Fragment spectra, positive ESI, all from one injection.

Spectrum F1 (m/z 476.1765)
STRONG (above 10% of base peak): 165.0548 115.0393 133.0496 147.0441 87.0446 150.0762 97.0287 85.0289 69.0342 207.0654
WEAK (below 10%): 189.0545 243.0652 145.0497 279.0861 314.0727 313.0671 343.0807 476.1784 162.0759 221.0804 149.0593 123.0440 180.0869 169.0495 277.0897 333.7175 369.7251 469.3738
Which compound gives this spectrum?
The ion is C20H30NO12+. Observed at 3.7 min.
Peak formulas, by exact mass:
- 69.0342 C4H5O+
- 85.0289 C4H5O2+
- 87.0446 C4H7O2+
- 97.0287 C5H5O2+
- 115.0393 C5H7O3+
- 133.0496 C5H9O4+
- 145.0497 C6H9O4+
- 147.0441 C9H7O2+
- 150.0762 C5H12NO4+
- 165.0548 C9H9O3+
- 189.0545 C11H9O3+
- 207.0654 C11H11O4+
- 243.0652 C14H11O4+
- 279.0861 C14H15O6+
- 314.0727 C9H16NO11+
- 476.1784 C20H30NO12+ precursor

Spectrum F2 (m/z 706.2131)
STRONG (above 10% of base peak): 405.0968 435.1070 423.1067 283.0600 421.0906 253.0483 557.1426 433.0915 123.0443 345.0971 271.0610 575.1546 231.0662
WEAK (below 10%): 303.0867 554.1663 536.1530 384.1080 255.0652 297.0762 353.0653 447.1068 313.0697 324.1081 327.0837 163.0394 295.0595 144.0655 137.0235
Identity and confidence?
The ion is C36H36NO14+. Observed at 3.7 min.
Peak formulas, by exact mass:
- 123.0443 C7H7O2+
- 163.0394 C9H7O3+
- 231.0662 C13H11O4+
- 255.0652 C15H11O4+
- 271.0610 C15H11O5+
- 283.0600 C16H11O5+
- 295.0595 C17H11O5+
- 297.0762 C17H13O5+
- 303.0867 C16H15O6+
- 324.1081 C15H18NO7+
- 345.0971 C18H17O7+
- 353.0653 C19H13O7+
- 384.1080 C20H18NO7+
- 405.0968 C23H17O7+
- 423.1067 C23H19O8+
- 433.0915 C24H17O8+
- 435.1070 C24H19O8+
- 447.1068 C25H19O8+
- 554.1663 C28H28NO11+
- 575.1546 C31H27O11+

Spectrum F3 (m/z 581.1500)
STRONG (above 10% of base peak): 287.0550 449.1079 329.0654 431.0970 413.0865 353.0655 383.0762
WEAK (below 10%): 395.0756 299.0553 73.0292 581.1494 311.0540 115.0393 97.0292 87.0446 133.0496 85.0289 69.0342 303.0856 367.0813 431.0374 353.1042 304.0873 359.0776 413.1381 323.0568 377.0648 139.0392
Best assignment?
The ion is C26H29O15+. Likely class: Flavonoids. Observed at 3.7 min.
Peak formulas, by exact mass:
- 73.0292 C3H5O2+
- 97.0292 C5H5O2+
- 115.0393 C5H7O3+
- 287.0550 C15H11O6+
- 299.0553 C16H11O6+
- 329.0654 C17H13O7+
- 353.0655 C19H13O7+
- 383.0762 C20H15O8+
- 413.0865 C21H17O9+
- 431.0970 C21H19O10+
- 449.1079 C21H21O11+
- 581.1494 C26H29O15+ precursor

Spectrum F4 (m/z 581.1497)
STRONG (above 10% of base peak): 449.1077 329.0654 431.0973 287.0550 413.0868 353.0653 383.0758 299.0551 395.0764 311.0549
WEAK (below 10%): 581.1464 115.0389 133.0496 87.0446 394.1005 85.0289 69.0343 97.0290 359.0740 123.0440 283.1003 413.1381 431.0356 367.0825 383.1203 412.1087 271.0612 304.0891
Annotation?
The ion is C26H29O15+. Likely class: Flavonoids. Observed at 3.8 min.
Peak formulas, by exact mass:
- 115.0389 C5H7O3+
- 287.0550 C15H11O6+
- 299.0551 C16H11O6+
- 311.0549 C17H11O6+
- 329.0654 C17H13O7+
- 353.0653 C19H13O7+
- 383.0758 C20H15O8+
- 413.0868 C21H17O9+
- 431.0973 C21H19O10+
- 449.1077 C21H21O11+
- 581.1464 C26H29O15+ precursor

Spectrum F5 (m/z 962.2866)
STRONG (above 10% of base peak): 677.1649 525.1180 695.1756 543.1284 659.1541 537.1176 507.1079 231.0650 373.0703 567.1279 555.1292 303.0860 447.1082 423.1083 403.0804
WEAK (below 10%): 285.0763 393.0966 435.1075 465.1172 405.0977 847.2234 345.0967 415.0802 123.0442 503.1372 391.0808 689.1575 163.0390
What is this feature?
Unassigned. Observed at 3.8 min.

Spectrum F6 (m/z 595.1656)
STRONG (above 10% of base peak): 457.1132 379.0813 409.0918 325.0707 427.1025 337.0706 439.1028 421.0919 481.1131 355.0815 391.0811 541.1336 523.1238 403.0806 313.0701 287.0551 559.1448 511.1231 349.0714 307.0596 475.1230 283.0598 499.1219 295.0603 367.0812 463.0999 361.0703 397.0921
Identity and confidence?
Level 2: Vicenin 2 | C27H30O15 | [M+H]+ | O1C(CO)C(O)C(O)C(O)C1c1c(O)c(C2OC(CO)C(O)C(O)C2O)c2oc(-c3ccc(O)cc3)cc(=O)c2c1O. Observed at 3.8 min.
Peak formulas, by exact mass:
- 287.0551 C15H11O6+
- 295.0603 C17H11O5+
- 307.0596 C18H11O5+
- 313.0701 C17H13O6+
- 325.0707 C18H13O6+
- 337.0706 C19H13O6+
- 355.0815 C19H15O7+
- 367.0812 C20H15O7+
- 427.1025 C22H19O9+
- 457.1132 C23H21O10+
- 481.1131 C25H21O10+
- 511.1231 C26H23O11+ (loss of CH8O4)
- 523.1238 C27H23O11+ (loss of H8O4)
- 541.1336 C27H25O12+ (loss of 3 H2O)
- 559.1448 C27H27O13+ (loss of 2 H2O)

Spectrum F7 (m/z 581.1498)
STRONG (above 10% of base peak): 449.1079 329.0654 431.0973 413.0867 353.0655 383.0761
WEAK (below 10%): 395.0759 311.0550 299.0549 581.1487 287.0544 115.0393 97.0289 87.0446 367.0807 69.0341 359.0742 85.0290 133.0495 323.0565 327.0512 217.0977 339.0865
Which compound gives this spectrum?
The ion is C26H29O15+. Observed at 3.9 min.
Peak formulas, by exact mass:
- 115.0393 C5H7O3+
- 287.0544 C15H11O6+
- 299.0549 C16H11O6+
- 311.0550 C17H11O6+
- 329.0654 C17H13O7+
- 353.0655 C19H13O7+
- 383.0761 C20H15O8+
- 413.0867 C21H17O9+
- 431.0973 C21H19O10+
- 449.1079 C21H21O11+
- 581.1487 C26H29O15+ precursor

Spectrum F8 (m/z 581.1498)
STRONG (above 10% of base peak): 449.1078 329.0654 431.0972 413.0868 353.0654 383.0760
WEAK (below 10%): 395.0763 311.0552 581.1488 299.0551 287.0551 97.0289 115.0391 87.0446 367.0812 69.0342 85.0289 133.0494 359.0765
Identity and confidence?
The ion is C26H29O15+. Observed at 3.9 min.
Peak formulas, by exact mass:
- 287.0551 C15H11O6+
- 299.0551 C16H11O6+
- 311.0552 C17H11O6+
- 329.0654 C17H13O7+
- 353.0654 C19H13O7+
- 383.0760 C20H15O8+
- 413.0868 C21H17O9+
- 431.0972 C21H19O10+
- 449.1078 C21H21O11+
- 581.1488 C26H29O15+ precursor

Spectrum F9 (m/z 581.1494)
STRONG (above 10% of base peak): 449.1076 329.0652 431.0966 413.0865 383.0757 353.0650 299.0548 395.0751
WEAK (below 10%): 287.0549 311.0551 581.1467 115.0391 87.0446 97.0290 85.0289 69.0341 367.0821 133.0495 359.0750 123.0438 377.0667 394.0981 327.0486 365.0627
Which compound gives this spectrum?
The ion is C26H29O15+. Likely class: Flavonoids. Observed at 3.9 min.
Peak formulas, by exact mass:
- 87.0446 C4H7O2+
- 115.0391 C5H7O3+
- 287.0549 C15H11O6+
- 299.0548 C16H11O6+
- 311.0551 C17H11O6+
- 329.0652 C17H13O7+
- 353.0650 C19H13O7+
- 383.0757 C20H15O8+
- 413.0865 C21H17O9+
- 431.0966 C21H19O10+
- 449.1076 C21H21O11+
- 581.1467 C26H29O15+ precursor

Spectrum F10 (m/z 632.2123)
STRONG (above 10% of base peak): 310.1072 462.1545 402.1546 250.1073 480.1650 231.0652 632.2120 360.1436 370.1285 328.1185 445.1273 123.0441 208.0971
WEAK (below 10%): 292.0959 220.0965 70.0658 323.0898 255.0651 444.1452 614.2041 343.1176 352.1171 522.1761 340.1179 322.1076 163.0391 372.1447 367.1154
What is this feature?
Likely formula C34H33NO11 ([M+H]+, ion C34H34NO11+). Observed at 3.9 min.
Peak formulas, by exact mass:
- 70.0658 C4H8N+
- 123.0441 C7H7O2+
- 163.0391 C9H7O3+
- 208.0971 C11H14NO3+
- 220.0965 C12H14NO3+
- 231.0652 C13H11O4+
- 250.1073 C13H16NO4+
- 255.0651 C15H11O4+
- 310.1072 C18H16NO4+
- 322.1076 C19H16NO4+
- 328.1185 C18H18NO5+
- 340.1179 C19H18NO5+
- 343.1176 C19H19O6+
- 352.1171 C20H18NO5+
- 360.1436 C19H22NO6+
- 370.1285 C20H20NO6+
- 372.1447 C20H22NO6+
- 402.1546 C21H24NO7+
- 444.1452 C26H22NO6+
- 445.1273 C26H21O7+
- 462.1545 C26H24NO7+
- 480.1650 C26H26NO8+
- 522.1761 C28H28NO9+
- 614.2041 C34H32NO10+ (loss of H2O)
- 632.2120 C34H34NO11+ precursor

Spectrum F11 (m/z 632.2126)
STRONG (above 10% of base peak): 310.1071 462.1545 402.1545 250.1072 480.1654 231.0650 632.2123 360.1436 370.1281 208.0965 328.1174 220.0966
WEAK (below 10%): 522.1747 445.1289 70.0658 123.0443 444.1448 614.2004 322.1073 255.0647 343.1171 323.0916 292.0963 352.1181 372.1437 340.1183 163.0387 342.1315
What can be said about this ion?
Likely formula C34H33NO11 ([M+H]+, ion C34H34NO11+). Observed at 4.0 min.
Peak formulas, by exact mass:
- 70.0658 C4H8N+
- 123.0443 C7H7O2+
- 163.0387 C9H7O3+
- 208.0965 C11H14NO3+
- 220.0966 C12H14NO3+
- 231.0650 C13H11O4+
- 250.1072 C13H16NO4+
- 255.0647 C15H11O4+
- 292.0963 C18H14NO3+
- 310.1071 C18H16NO4+
- 322.1073 C19H16NO4+
- 323.0916 C19H15O5+
- 328.1174 C18H18NO5+
- 340.1183 C19H18NO5+
- 343.1171 C19H19O6+
- 352.1181 C20H18NO5+
- 360.1436 C19H22NO6+
- 370.1281 C20H20NO6+
- 372.1437 C20H22NO6+
- 402.1545 C21H24NO7+
- 444.1448 C26H22NO6+
- 445.1289 C26H21O7+
- 462.1545 C26H24NO7+
- 480.1654 C26H26NO8+
- 522.1747 C28H28NO9+
- 632.2123 C34H34NO11+ precursor

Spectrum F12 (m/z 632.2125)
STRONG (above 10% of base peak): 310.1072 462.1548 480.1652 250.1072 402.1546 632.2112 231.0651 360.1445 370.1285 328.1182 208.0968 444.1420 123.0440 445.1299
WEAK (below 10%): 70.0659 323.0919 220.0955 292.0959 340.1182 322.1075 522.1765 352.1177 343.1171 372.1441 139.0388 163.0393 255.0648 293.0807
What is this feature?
Likely formula C34H33NO11 ([M+H]+, ion C34H34NO11+). Observed at 4.0 min.
Peak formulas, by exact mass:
- 70.0659 C4H8N+
- 123.0440 C7H7O2+
- 139.0388 C7H7O3+
- 163.0393 C9H7O3+
- 208.0968 C11H14NO3+
- 231.0651 C13H11O4+
- 250.1072 C13H16NO4+
- 255.0648 C15H11O4+
- 293.0807 C18H13O4+
- 310.1072 C18H16NO4+
- 322.1075 C19H16NO4+
- 323.0919 C19H15O5+
- 328.1182 C18H18NO5+
- 340.1182 C19H18NO5+
- 343.1171 C19H19O6+
- 352.1177 C20H18NO5+
- 360.1445 C19H22NO6+
- 370.1285 C20H20NO6+
- 372.1441 C20H22NO6+
- 402.1546 C21H24NO7+
- 444.1420 C23H24O9+•
- 462.1548 C26H24NO7+
- 480.1652 C26H26NO8+
- 522.1765 C28H28NO9+
- 632.2112 C34H34NO11+ precursor

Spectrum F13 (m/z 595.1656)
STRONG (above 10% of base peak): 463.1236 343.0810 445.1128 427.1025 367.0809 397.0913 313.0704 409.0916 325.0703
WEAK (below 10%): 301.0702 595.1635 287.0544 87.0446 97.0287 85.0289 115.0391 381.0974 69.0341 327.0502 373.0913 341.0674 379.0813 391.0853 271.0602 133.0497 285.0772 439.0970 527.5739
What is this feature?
The ion is C27H31O15+. Likely class: Flavonoids. Observed at 4.0 min.
Peak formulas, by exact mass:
- 85.0289 C4H5O2+
- 87.0446 C4H7O2+
- 97.0287 C5H5O2+
- 287.0544 C15H11O6+
- 301.0702 C16H13O6+
- 313.0704 C17H13O6+
- 325.0703 C18H13O6+
- 343.0810 C18H15O7+
- 367.0809 C20H15O7+
- 397.0913 C21H17O8+
- 427.1025 C22H19O9+
- 445.1128 C22H21O10+
- 463.1236 C22H23O11+
- 595.1635 C27H31O15+ precursor

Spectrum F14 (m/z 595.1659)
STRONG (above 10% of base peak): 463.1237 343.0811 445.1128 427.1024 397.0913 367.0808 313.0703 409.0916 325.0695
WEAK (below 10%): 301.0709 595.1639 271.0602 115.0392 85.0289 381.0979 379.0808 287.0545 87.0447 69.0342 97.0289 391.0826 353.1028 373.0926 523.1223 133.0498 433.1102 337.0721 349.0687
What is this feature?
The ion is C27H31O15+. Observed at 4.0 min.
Peak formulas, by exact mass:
- 115.0392 C5H7O3+
- 271.0602 C15H11O5+
- 301.0709 C16H13O6+
- 313.0703 C17H13O6+
- 343.0811 C18H15O7+
- 367.0808 C20H15O7+
- 397.0913 C21H17O8+
- 427.1024 C22H19O9+
- 445.1128 C22H21O10+
- 463.1237 C22H23O11+
- 595.1639 C27H31O15+ precursor

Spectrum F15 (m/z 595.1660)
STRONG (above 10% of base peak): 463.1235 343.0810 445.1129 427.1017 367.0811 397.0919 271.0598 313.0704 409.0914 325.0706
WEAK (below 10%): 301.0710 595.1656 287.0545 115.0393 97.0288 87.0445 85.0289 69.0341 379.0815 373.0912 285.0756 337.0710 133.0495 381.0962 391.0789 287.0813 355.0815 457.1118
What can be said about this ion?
The ion is C27H31O15+. Observed at 4.0 min.
Peak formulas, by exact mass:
- 115.0393 C5H7O3+
- 271.0598 C15H11O5+
- 287.0545 C15H11O6+
- 301.0710 C16H13O6+
- 313.0704 C17H13O6+
- 325.0706 C18H13O6+
- 343.0810 C18H15O7+
- 367.0811 C20H15O7+
- 397.0919 C21H17O8+
- 427.1017 C22H19O9+
- 445.1129 C22H21O10+
- 463.1235 C22H23O11+
- 595.1656 C27H31O15+ precursor

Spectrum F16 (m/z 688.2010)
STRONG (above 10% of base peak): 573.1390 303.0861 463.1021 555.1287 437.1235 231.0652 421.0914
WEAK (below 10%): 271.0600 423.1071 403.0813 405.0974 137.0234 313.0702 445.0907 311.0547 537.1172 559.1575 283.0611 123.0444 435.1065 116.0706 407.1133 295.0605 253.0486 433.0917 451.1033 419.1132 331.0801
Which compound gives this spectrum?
Not annotated. Observed at 4.1 min.

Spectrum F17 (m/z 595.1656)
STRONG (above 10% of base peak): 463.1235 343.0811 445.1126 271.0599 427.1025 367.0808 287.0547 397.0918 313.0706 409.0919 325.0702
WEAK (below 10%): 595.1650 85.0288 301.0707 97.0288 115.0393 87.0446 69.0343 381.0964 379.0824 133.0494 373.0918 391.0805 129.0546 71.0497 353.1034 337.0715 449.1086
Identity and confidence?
The ion is C27H31O15+. Observed at 4.1 min.
Peak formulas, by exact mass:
- 85.0288 C4H5O2+
- 87.0446 C4H7O2+
- 97.0288 C5H5O2+
- 115.0393 C5H7O3+
- 271.0599 C15H11O5+
- 287.0547 C15H11O6+
- 301.0707 C16H13O6+
- 313.0706 C17H13O6+
- 325.0702 C18H13O6+
- 343.0811 C18H15O7+
- 367.0808 C20H15O7+
- 397.0918 C21H17O8+
- 427.1025 C22H19O9+
- 445.1126 C22H21O10+
- 463.1235 C22H23O11+
- 595.1650 C27H31O15+ precursor

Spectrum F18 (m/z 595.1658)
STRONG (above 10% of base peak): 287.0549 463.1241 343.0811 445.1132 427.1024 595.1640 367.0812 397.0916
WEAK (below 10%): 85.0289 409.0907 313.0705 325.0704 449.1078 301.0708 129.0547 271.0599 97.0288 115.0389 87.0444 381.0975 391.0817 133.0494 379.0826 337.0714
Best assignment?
The ion is C27H31O15+. Observed at 4.1 min.
Peak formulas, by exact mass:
- 85.0289 C4H5O2+
- 129.0547 C6H9O3+
- 287.0549 C15H11O6+
- 301.0708 C16H13O6+
- 313.0705 C17H13O6+
- 325.0704 C18H13O6+
- 343.0811 C18H15O7+
- 367.0812 C20H15O7+
- 397.0916 C21H17O8+
- 427.1024 C22H19O9+
- 445.1132 C22H21O10+
- 449.1078 C21H21O11+
- 463.1241 C22H23O11+
- 595.1640 C27H31O15+ precursor

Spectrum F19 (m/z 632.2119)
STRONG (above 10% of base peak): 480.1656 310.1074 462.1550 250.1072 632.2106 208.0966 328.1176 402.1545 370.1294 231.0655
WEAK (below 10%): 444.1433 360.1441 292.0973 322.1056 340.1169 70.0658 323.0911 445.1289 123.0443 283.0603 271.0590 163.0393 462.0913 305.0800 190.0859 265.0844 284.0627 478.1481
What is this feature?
Likely formula C34H33NO11 ([M+H]+, ion C34H34NO11+). Observed at 4.2 min.
Peak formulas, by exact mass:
- 70.0658 C4H8N+
- 123.0443 C7H7O2+
- 163.0393 C9H7O3+
- 208.0966 C11H14NO3+
- 231.0655 C13H11O4+
- 250.1072 C13H16NO4+
- 283.0603 C16H11O5+
- 292.0973 C18H14NO3+
- 310.1074 C18H16NO4+
- 323.0911 C19H15O5+
- 328.1176 C18H18NO5+
- 360.1441 C19H22NO6+
- 370.1294 C20H20NO6+
- 402.1545 C21H24NO7+
- 444.1433 C26H22NO6+
- 445.1289 C26H21O7+
- 462.1550 C26H24NO7+
- 480.1656 C26H26NO8+
- 632.2106 C34H34NO11+ precursor

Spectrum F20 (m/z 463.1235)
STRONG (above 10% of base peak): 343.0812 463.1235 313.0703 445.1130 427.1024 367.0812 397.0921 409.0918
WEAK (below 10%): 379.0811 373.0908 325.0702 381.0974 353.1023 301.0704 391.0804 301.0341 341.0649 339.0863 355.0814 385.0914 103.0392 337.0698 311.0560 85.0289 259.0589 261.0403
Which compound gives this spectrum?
The ion is C22H23O11+. Observed at 4.2 min.
Peak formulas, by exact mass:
- 301.0704 C16H13O6+
- 313.0703 C17H13O6+
- 325.0702 C18H13O6+
- 343.0812 C18H15O7+
- 353.1023 C20H17O6+
- 367.0812 C20H15O7+ (loss of C2H8O4)
- 379.0811 C21H15O7+ (loss of CH8O4)
- 381.0974 C21H17O7+ (loss of CH6O4)
- 391.0804 C22H15O7+ (loss of H8O4)
- 397.0921 C21H17O8+ (loss of CH6O3)
- 409.0918 C22H17O8+ (loss of 3 H2O)
- 427.1024 C22H19O9+ (loss of 2 H2O)
- 445.1130 C22H21O10+ (loss of H2O)
- 463.1235 C22H23O11+ precursor

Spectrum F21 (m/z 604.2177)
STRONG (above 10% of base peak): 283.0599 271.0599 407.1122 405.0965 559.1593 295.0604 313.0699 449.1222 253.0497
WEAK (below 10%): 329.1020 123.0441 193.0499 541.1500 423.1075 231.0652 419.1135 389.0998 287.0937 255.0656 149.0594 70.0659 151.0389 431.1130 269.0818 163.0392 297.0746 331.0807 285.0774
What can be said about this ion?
The ion is C33H34NO10+. Observed at 4.2 min.
Peak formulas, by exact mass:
- 123.0441 C7H7O2+
- 193.0499 C10H9O4+
- 231.0652 C13H11O4+
- 253.0497 C15H9O4+
- 271.0599 C15H11O5+
- 283.0599 C16H11O5+
- 295.0604 C17H11O5+
- 313.0699 C17H13O6+
- 329.1020 C18H17O6+
- 405.0965 C23H17O7+
- 407.1122 C23H19O7+
- 419.1135 C24H19O7+
- 423.1075 C23H19O8+
- 449.1222 C25H21O8+
- 541.1500 C31H25O9+ (loss of C2H9NO)
- 559.1593 C31H27O10+ (loss of C2H7N)

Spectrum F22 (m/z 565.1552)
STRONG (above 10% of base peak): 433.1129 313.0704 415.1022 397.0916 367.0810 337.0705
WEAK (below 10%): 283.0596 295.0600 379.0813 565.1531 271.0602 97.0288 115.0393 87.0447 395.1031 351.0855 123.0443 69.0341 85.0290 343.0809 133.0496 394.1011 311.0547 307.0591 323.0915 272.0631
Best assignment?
Likely formula C26H28O14 ([M+H]+, ion C26H29O14+). Observed at 4.2 min.
Peak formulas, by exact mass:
- 97.0288 C5H5O2+
- 115.0393 C5H7O3+
- 271.0602 C15H11O5+
- 283.0596 C16H11O5+
- 295.0600 C17H11O5+
- 313.0704 C17H13O6+
- 337.0705 C19H13O6+
- 367.0810 C20H15O7+
- 397.0916 C21H17O8+
- 415.1022 C21H19O9+
- 433.1129 C21H21O10+
- 565.1531 C26H29O14+ precursor
Structure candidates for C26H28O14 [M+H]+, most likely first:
- 0.34 O=c1cc(-c2ccc(O)cc2)oc2c(C3OC(CO)C(O)C(O)C3OC3OCC(O)C(O)C3O)c(O)cc(O)c12
- 0.13 Isovitexin 2''-O-arabinoside, O=c1cc(-c2ccc(O)cc2)oc2cc(O)c(C3OC(CO)C(O)C(O)C3OC3OCC(O)C(O)C3O)c(O)c12
- 0.53 something else

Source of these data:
Source: Dalbergia ecastaphyllum
MS platform: Orbitrap Fusion
Study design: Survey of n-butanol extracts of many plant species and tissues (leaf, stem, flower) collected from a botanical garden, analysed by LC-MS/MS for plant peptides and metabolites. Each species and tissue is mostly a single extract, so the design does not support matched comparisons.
Setting: botanical garden, adult live plants
Title: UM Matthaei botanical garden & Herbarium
Tags: Plant peptides
Accession: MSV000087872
